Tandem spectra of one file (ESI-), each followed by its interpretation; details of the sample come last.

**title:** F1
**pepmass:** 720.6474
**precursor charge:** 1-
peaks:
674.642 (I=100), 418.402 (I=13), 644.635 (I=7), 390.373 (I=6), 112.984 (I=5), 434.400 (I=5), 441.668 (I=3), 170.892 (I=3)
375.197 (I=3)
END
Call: The ion is C45H86NO5-. RT 14.7 min. Collision energy 25.
Peak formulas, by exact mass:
- 418.402 C28H52NO-
- 674.642 C44H84NO3-

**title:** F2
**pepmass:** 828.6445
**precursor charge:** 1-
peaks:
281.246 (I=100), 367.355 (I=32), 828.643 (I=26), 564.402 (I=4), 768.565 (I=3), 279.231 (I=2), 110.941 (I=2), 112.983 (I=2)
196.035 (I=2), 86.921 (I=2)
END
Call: Likely formula C47H92NO8P ([M-H]-, ion C47H91NO8P-). RT 14.7 min. Collision energy 25.
Peak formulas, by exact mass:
- 281.246 C18H33O2-
- 367.355 C24H47O2-
- 828.643 precursor

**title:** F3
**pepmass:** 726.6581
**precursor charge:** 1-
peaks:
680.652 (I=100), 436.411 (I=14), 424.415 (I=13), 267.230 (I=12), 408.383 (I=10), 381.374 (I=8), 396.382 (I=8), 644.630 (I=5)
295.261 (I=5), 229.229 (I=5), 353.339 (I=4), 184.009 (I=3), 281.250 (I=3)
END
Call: The ion is C44H88NO6-. Class: Sphingolipids. RT 14.8 min. Collision energy 25.
Peak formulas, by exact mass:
- 267.230 C17H31O2-
- 295.261 C19H35O2-
- 353.339 C23H45O2-
- 396.382 C25H50NO2-
- 408.383 C26H50NO2-
- 644.630 C43H82NO2-
- 680.652 C43H86NO4-

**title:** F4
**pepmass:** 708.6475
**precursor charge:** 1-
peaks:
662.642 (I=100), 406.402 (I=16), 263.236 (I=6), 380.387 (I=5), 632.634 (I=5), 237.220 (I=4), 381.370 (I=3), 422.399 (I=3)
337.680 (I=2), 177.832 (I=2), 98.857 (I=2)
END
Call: The ion is C44H86NO5-. RT 15.0 min. Collision energy 25.
Peak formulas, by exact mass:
- 263.236 C18H31O-
- 380.387 C25H50NO-
- 406.402 C27H52NO-
- 662.642 C43H84NO3-

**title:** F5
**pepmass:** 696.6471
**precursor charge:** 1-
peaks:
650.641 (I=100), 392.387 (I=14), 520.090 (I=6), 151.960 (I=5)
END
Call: The ion is C43H86NO5-. Class: Sphingolipids. RT 15.2 min. Collision energy 25.
Peak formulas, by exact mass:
- 392.387 C26H50NO-
- 650.641 C42H84NO3-

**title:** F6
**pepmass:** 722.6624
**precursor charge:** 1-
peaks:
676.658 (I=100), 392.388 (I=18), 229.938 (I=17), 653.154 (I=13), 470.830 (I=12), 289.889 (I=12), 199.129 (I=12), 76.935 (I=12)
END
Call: The ion is C45H88NO5-. Class: Sphingolipids. RT 15.5 min. Collision energy 25.
Peak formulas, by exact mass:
- 392.388 C26H50NO-
- 676.658 C44H86NO3-

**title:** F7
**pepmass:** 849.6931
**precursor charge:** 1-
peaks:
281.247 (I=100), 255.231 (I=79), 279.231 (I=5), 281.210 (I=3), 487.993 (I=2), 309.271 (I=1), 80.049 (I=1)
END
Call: Ion formula probably C55H93O6-. RT 16.2 min. Collision energy 25.
Peak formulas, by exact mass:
- 255.231 C16H31O2-
- 279.231 C18H31O2-
- 281.247 C18H33O2-

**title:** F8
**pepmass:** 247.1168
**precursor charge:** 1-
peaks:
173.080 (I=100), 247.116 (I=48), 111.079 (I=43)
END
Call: The ion is C11H19O6-. RT 17.1 min. Collision energy 25.
Peak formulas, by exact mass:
- 173.080 C8H13O4-
- 247.116 precursor

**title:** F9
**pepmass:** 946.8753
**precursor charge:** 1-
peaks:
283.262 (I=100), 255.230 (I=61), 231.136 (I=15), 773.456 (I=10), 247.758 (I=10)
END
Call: The ion is C60H116NO6-. Class: Fatty Acyls. RT 17.4 min. Collision energy 25.
Candidates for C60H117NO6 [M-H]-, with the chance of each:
- 2-[bis(2-octadecanoyloxyethyl)amino]ethyl octadecanoate, CCCCCCCCCCCCCCCCCC(=O)OCCN(CCOC(=O)CCCCCCCCCCCCCCCCC)CCOC(=O)CCCCCCCCCCCCCCCCC (12%)
- none of these (88%)
Peak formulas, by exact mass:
- 231.136 C15H19O2-
- 255.230 C16H31O2-
- 283.262 C18H35O2-

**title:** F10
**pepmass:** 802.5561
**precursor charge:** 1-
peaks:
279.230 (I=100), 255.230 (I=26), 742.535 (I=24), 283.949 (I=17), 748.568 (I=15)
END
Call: phosphatidylcholine; PC 16:0_18:2; C42H80NO8P; [M+HCOO]-. RT 17.7 min. Collision energy 25.
Peak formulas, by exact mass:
- 279.230 C18H31O2-
- 742.535 C41H77NO8P-

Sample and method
Acquired on: Thermo Q Exactive Plus Orbitrap
Study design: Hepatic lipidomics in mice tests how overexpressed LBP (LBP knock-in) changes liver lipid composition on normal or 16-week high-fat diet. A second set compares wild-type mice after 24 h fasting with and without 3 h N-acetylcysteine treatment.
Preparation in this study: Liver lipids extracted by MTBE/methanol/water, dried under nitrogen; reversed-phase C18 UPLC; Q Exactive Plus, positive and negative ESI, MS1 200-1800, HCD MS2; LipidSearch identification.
Run details: method: negative mode, reversed phase C18; run type: pooled QC; material: Liver; chromatography: Reversed phase; ACQUITY UPLC CSH C18 (100 x 2.1mm,1.7um)
Title: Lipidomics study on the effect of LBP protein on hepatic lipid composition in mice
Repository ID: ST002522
